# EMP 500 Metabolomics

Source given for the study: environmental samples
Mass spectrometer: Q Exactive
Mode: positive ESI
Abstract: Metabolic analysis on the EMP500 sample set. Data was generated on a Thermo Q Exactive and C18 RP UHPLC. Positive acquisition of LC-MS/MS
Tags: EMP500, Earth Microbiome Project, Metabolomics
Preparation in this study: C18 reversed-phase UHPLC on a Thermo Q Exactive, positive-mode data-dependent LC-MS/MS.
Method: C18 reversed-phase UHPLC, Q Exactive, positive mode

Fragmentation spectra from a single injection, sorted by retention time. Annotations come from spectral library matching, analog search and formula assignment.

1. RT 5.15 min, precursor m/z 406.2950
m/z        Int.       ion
95.0855    11         C7H11+
109.1011   8          C8H13+
123.1168   7          C9H15+
137.1325   8          C10H17+
259.2419   9          C19H31+
269.2260   8          C20H29+
287.2363   20         C20H31O+
311.2364   10         C22H31O+
329.2473   100        C22H33O2+
330.2508   9
347.2583   86         C22H35O3+
348.2615   8
389.2688   98         C24H37O4+
390.2721   10
Call: The ion is C24H40NO4+. Confidence 1.00.

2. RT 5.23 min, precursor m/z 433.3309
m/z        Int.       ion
81.0701    32         C6H9+
89.0598    48
95.0856    58         C7H11+
109.1013   39         C8H13+
121.1011   25         C9H13+
123.1169   25         C9H15+
133.0860   23
133.1012   21         C10H13+
159.1171   20         C12H15+
177.1636   21         C13H21+
205.1955   40         C15H25+
369.3166   26         C26H41O+
397.3108   100        C27H41O2+
415.3211   52         C27H43O3+
Call: The ion is C27H45O4+. Class: Steroids and steroid derivatives. Confidence 0.99.

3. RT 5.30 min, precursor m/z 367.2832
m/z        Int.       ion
69.0702    19         C5H9+
71.0858    24         C5H11+
81.0700    36         C6H9+
95.0855    46         C7H11+
99.0804    23         C6H11O+
109.1012   30         C8H13+
119.0856   19         C9H11+
165.1274   56         C11H17O+
177.1638   19         C13H21+
209.1902   20         C14H25O+
289.2520   20         C20H33O+
317.2473   100        C21H33O2+
335.2578   26         C21H35O3+
349.2734   62         C22H37O3+
Call: The ion is C22H39O4+. Confidence 0.99.

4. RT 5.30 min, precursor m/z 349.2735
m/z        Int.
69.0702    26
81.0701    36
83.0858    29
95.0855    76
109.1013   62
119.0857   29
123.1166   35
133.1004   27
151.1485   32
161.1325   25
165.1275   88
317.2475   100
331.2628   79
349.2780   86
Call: Not annotated.

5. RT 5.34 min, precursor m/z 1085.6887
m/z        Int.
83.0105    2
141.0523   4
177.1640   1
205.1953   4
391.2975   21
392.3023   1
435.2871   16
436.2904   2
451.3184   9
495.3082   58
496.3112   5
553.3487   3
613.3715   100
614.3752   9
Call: No confident match or formula.

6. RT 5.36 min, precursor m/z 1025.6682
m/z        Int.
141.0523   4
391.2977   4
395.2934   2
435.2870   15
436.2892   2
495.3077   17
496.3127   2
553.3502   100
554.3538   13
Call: Unknown.

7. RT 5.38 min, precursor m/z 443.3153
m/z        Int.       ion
81.0700    22         C6H9+
95.0855    47         C7H11+
107.0855   24         C8H11+
109.1012   43         C8H13+
119.0856   28         C9H11+
121.1012   26         C9H13+
123.1168   23         C9H15+
133.1011   24         C10H13+
163.1481   42         C12H19+
177.1638   100        C13H21+
189.0910   25         C12H13O2+
189.1638   48         C14H21+
205.1952   23         C15H25+
393.2788   31         C27H37O2+
Call: The ion is C28H43O4+. Confidence 0.99.

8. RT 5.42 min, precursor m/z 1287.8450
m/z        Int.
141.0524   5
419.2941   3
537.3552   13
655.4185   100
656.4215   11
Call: No confident match or formula.

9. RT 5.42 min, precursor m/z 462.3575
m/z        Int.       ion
95.0855    38         C7H11+
109.1012   30         C8H13+
123.1167   23         C9H15+
161.0961   18         C11H13O+
163.1481   23         C12H19+
177.1638   34         C13H21+
189.1274   31         C13H17O+
189.1637   36         C14H21+
201.1273   35         C14H17O+
203.1432   23         C14H19O+
215.1432   24         C15H19O+
367.2997   100        C26H39O+
385.3103   45         C26H41O2+
427.3209   68         C28H43O3+
Call: Likely formula C28H44O4 ([M+NH4]+, ion C28H48NO4+). Confidence 0.99.

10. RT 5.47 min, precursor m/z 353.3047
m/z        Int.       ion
55.0547    9          C4H7+
67.0546    49         C5H7+
69.0702    20         C5H9+
81.0700    80         C6H9+
83.0856    18         C6H11+
85.1012    10         C6H13+
95.0855    100        C7H11+
97.1011    18         C7H13+
109.1012   76         C8H13+
121.1011   10         C9H13+
123.1168   29         C9H15+
137.1324   13         C10H17+
317.2831   8          C22H37O+
335.2941   45         C22H39O2+
Call: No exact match. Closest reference: FA 18:2;O ([M+H]+ 297.2424), shifted by +56.0626 (+C4H8). So [M+H]+ of C22H40O3. Reads as C4H8 more (longer chain). The formula is firmer than the structure.

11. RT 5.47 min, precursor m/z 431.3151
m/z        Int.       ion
83.0856    40         C6H11+
95.0855    42         C7H11+
101.0597   26         C5H9O2+
109.1012   34         C8H13+
119.0855   100        C9H11+
133.1012   49         C10H13+
139.1481   26         C10H19+
177.1637   31         C13H21+
205.1951   44         C15H25+
271.2416   75         C20H31+
289.2518   33         C20H33O+
371.2945   64         C25H39O2+
389.3051   29         C25H41O3+
431.3153   28         C27H43O4+ precursor
Call: The ion is C27H43O4+. Class: Prenol lipids. Confidence 1.00.

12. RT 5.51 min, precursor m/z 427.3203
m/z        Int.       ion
81.0700    35         C6H9+
95.0854    55         C7H11+
109.1011   41         C8H13+
121.1010   23         C9H13+
123.1167   26         C9H15+
163.1478   27         C12H19+
177.1637   39         C13H21+
189.1269   21         C13H17O+
189.1634   25         C14H21+
201.1272   29         C14H17O+
215.1426   30         C15H19O+
367.2994   73         C26H39O+
385.3107   20         C26H41O2+
427.3214   100        C28H43O3+ precursor
Call: The ion is C28H43O3+. Confidence 0.99.

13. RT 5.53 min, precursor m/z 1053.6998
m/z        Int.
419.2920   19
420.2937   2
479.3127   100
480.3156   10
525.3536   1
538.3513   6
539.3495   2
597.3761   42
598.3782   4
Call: Unassigned.

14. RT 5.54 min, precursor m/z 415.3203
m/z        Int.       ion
81.0700    10         C6H9+
89.0597    9
95.0855    22         C7H11+
109.1011   17         C8H13+
121.1011   9          C9H13+
123.1167   11         C9H15+
177.1637   18         C13H21+
203.1794   8          C15H23+
205.1950   14         C15H25+
245.1534   10         C16H21O2+
351.3047   10         C26H39+
369.3151   15         C26H41O+
397.3092   35         C27H41O2+
415.3204   100        C27H43O3+ precursor
Call: The ion is C27H43O3+. Confidence 1.00.

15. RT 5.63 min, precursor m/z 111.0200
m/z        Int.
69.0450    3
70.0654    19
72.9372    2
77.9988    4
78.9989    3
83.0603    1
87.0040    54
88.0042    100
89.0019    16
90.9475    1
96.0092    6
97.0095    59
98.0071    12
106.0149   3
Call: Not annotated.

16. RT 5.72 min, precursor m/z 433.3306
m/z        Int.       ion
89.0597    77
95.0855    69         C7H11+
109.1012   53         C8H13+
123.1168   50         C9H15+
133.0860   46
135.1168   43         C10H15+
163.1483   48         C12H19+
177.1638   59         C13H21+
189.1638   56         C14H21+
273.2574   100        C20H33+
313.2884   75         C23H37+
315.2681   98         C22H35O+
355.2991   54         C25H39O+
373.3101   91         C25H41O2+
Call: The ion is C27H45O4+. Confidence 0.99.

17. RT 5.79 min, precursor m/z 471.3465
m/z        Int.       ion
81.0700    8          C6H9+
95.0855    18         C7H11+
109.1011   15         C8H13+
123.1168   7          C9H15+
161.0961   6          C11H13O+
163.1481   6          C12H19+
173.0961   10         C12H13O+
177.1636   6          C13H21+
191.1065   63         C12H15O2+
205.1950   34         C15H25+
379.2996   23         C27H39O+
411.3256   100        C28H43O2+
412.3289   13
471.3499   16         C30H47O4+ precursor
Call: The ion is C30H47O4+. Confidence 1.00.

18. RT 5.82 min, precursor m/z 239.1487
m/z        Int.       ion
73.0286    31         C3H5O2+
80.9481    2
87.0439    8          C4H7O2+
89.0597    100        C4H9O2+
90.0636    2
90.9768    2
107.0706   2
133.0860   42         C6H13O3+
151.0968   5          C6H15O4+
175.9850   1
177.1122   5          C8H17O4+
195.1228   18         C8H19O5+
223.1179   2
239.1495   7          C10H23O6+ precursor
Call: The ion is C10H23O6+. Class: Organooxygen compounds. Confidence 1.00.

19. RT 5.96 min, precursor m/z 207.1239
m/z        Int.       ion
73.0652    6          C4H9O+
80.9481    19
83.0605    16         C4H7N2+
115.9641   19
124.0871   22         C6H10N3+
125.0716   5          C6H9N2O+
133.9749   7
148.0870   24         C8H10N3+
149.0710   16         C8H9N2O+
165.0776   5          C7H9N4O+
165.1136   100        C8H13N4+
166.0976   27         C8H12N3O+
190.0977   8          C10H12N3O+
207.1248   27         C10H15N4O+ precursor
Call: The ion is C10H15N4O+. Confidence 0.95.

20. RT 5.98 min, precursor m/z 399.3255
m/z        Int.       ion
81.0700    47         C6H9+
83.0856    29         C6H11+
95.0855    100        C7H11+
107.0855   47         C8H11+
109.1012   75         C8H13+
119.0856   27         C9H11+
121.1012   36         C9H13+
123.1168   49         C9H15+
133.1012   32         C10H13+
135.1169   30         C10H15+
137.1325   33         C10H17+
151.1482   29         C11H19+
175.1484   31         C13H19+
399.3259   61         C27H43O2+ precursor
Call: The ion is C27H43O2+. May be an in-source fragment. Confidence 1.00.

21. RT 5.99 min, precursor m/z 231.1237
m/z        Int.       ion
82.0652    3          C5H8N+
83.0605    4          C4H7N2+
104.0708   1
107.0604   9          C6H7N2+
125.0711   3          C6H9N2O+
147.0913   2          C9H11N2+
148.0868   14         C8H10N3+
149.0710   11         C8H9N2O+
150.0662   12         C7H8N3O+
165.9625   1
173.0710   1          C10H9N2O+
189.1139   8          C10H13N4+
190.0974   11         C10H12N3O+
231.1238   100        C12H15N4O+ precursor
Call: The ion is C12H15N4O+. Confidence 1.00.

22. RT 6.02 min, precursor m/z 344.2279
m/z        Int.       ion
73.0646    1
80.9479    5
82.9451    6
87.0440    3
89.0597    100        C4H9O2+
107.0707   2
133.0859   64         C6H13O3+
134.0889   2
177.1126   13         C8H17O4+
239.1487   5          C10H23O6+
283.1750   2
327.2012   35         C14H31O8+
328.2041   2
334.3577   1
Call: Best structure, with high confidence: heptaethylene glycol, OCCOCCOCCOCCOCCOCCOCCO (C14H30O8, [M+NH4]+). Class: Organooxygen compounds. Confidence 0.96.
Chance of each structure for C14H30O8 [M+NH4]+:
  0.96 heptaethylene glycol, OCCOCCOCCOCCOCCOCCOCCO
  0.04 not listed

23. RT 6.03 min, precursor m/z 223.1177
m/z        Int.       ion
73.0287    100        C3H5O2+
82.9451    8
89.0598    51         C4H9O2+
107.0704   3
113.9639   4
133.0859   20         C6H13O3+
137.9641   3
141.9587   3
155.9747   20
159.9690   4
164.0815   13
177.9558   15
195.1227   9          C8H19O5+
200.9722   22
Call: Likely formula C9H18O6 ([M+H]+, ion C9H19O6+). Class: Carboxylic acids and derivatives. Confidence 0.93.
Chance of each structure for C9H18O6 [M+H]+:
  0.62 2-[2-[2-(2-hydroxyethoxy)ethoxy]ethoxy]ethyl formate, O=COCCOCCOCCOCCO
  0.38 not listed

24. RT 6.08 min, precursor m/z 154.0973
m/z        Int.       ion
59.0607    3
70.0654    4
89.0018    10
95.0603    4          C5H7N2+
98.0071    7
109.0755   3
111.0665   7
112.0758   4
112.0867   12         C5H10N3+
112.1116   3
113.0709   7          C5H9N2O+
126.0661   99         C5H8N3O+
136.0866   11         C7H10N3+
154.0973   100        C7H12N3O+ precursor
Call: Likely formula C7H11N3O ([M+H]+, ion C7H12N3O+). Confidence 0.84.
Chance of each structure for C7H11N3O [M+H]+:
  0.23 N-Acetylhistamine, CC(=O)NCCc1c[nH]cn1
  0.77 not listed

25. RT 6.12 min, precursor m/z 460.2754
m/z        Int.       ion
73.0287    100        C3H5O2+
89.0598    93         C4H9O2+
95.0853    3
133.0860   62         C6H13O3+
162.8206   4
177.1119   13         C8H17O4+
205.1069   5          C9H17O5+
230.0847   4
323.9552   5
347.1773   5
415.2526   8          C18H39O10+
Call: Likely formula C19H38O11 ([M+NH4]+, ion C19H42NO11+). Confidence 0.96.
Chance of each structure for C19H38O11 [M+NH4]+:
  0.21 O=COCCOCCOCCOCCOCCOCCOCCOCCOCCO (in silico)
  0.79 not listed

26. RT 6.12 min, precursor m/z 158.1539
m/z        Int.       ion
57.0703    12         C4H9+
60.0447    4          C2H6NO+
63.0567    2
64.9335    2
72.0446    2          C3H6NO+
74.0603    2          C3H8NO+
90.9767    3
99.0551    3
99.0805    16         C6H11O+
100.0757   13         C5H10NO+
102.0914   34         C5H12NO+
116.0454   4
126.0059   2
158.1540   100        C9H20NO+ precursor
Call: Likely formula C9H19NO ([M+H]+, ion C9H20NO+). Confidence 0.91.
Chance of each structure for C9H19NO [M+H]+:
  0.08 N,N-dibutylformamide, CCCCN(C=O)CCCC
  0.05 N-heptylacetamide, CCCCCCCNC(C)=O
  0.05 3-methyl-N-propylpentanamide, CCCNC(=O)CC(C)CC
  0.82 not listed

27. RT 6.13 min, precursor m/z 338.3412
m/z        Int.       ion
57.0703    50         C4H9+
69.0702    68         C5H9+
71.0858    37         C5H11+
81.0700    47         C6H9+
83.0856    79         C6H11+
95.0855    49         C7H11+
97.1012    74         C7H13+
109.1012   29         C8H13+
111.1168   39         C8H15+
121.1011   32         C9H13+
135.1167   37         C10H15+
303.3037   42         C22H39+
321.3149   45         C22H41O+
338.3413   100        C22H44NO+ precursor
Call: [M+H]+ of FA 22:1 amide, C22H43NO; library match, given at the level the spectrum supports. Compound class: fatty acid amide.

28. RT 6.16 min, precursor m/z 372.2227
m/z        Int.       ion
73.0287    72         C3H5O2+
89.0598    100        C4H9O2+
95.0858    3
117.0544   3
133.0859   59         C6H13O3+
177.1122   15         C8H17O4+
225.0645   3
305.7848   3
317.9452   3
327.1996   28
Call: Likely formula C15H30O9 ([M+NH4]+, ion C15H34NO9+). Class: Carboxylic acids and derivatives. Confidence 0.99.
Chance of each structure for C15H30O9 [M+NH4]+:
  0.22 O=COCCOCCOCCOCCOCCOCCOCCO (in silico)
  0.05 O=C(O)CCOCCOCCOCCOCCOCCOCCO
  0.73 not listed

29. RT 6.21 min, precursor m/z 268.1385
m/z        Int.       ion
58.8988    2
73.0286    100        C3H5O2+
74.0319    3
87.0441    4          C4H7O2+
89.0597    36         C4H9O2+
98.9841    19
130.1296   3
133.0856   12         C6H13O3+
184.0243   4
195.1226   22         C8H19O5+
223.1167   4          C9H19O6+
225.9882   3
226.0352   3
Call: Likely formula C10H18O7 ([M+NH4]+, ion C10H22NO7+). Class: Carboxylic acids and derivatives. Confidence 0.97.
Chance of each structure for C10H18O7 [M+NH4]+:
  0.44 2-[2-[2-(2-formyloxyethoxy)ethoxy]ethoxy]ethyl formate, O=COCCOCCOCCOCCOC=O
  0.06 O=CC(=O)OCCOCCOCCOCCO (in silico)
  0.50 not listed

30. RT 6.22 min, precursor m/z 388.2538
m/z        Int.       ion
87.0442    3
89.0597    100        C4H9O2+
120.8580   2
133.0859   64         C6H13O3+
177.1124   16         C8H17O4+
371.2294   17
Call: Best structure, with high confidence: Octaethylene glycol, OCCOCCOCCOCCOCCOCCOCCOCCO (C16H34O9, [M+NH4]+). Class: Organooxygen compounds. Confidence 0.90.
Chance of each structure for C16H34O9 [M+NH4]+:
  0.90 Octaethylene glycol, OCCOCCOCCOCCOCCOCCOCCOCCO
  0.10 not listed

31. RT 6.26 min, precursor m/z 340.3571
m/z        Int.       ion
57.0704    1          C4H9+
87.0440    1
88.0758    14         C4H10NO+
120.9601   1
121.1634   1
292.8623   1
340.3575   100        C22H46NO+ precursor
Call: The ion is C22H46NO+. Confidence 0.93.
Chance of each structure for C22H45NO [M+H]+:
  0.20 Docosanamide, CCCCCCCCCCCCCCCCCCCCCC(N)=O
  0.10 4-octadecylmorpholine, CCCCCCCCCCCCCCCCCCN1CCOCC1
  0.05 4-(16-methylheptadecyl)morpholine, CC(C)CCCCCCCCCCCCCCCN1CCOCC1
  0.65 not listed

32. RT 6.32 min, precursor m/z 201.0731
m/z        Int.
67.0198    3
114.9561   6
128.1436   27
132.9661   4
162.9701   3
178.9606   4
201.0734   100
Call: No annotation.

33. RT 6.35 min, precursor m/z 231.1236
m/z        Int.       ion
82.0652    5          C5H8N+
83.0602    7          C4H7N2+
107.0602   11         C6H7N2+
121.9727   8
123.9721   5
125.0707   2          C6H9N2O+
148.0864   9          C8H10N3+
149.0707   5          C8H9N2O+
150.0662   19         C7H8N3O+
165.9626   6
167.9620   5
189.1130   2          C10H13N4+
190.0962   2
231.1238   100        C12H15N4O+ precursor
Call: Likely formula C12H14N4O ([M+H]+, ion C12H15N4O+). Confidence 0.95.
Chance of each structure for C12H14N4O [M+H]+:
  0.06 Cc1cc(-n2c(C)nc(C)cc2=O)nc(C)n1 (in silico)
  0.04 Cc1cc(N2N=C(C3CC3)CC2=O)nc(C)n1
  0.90 not listed
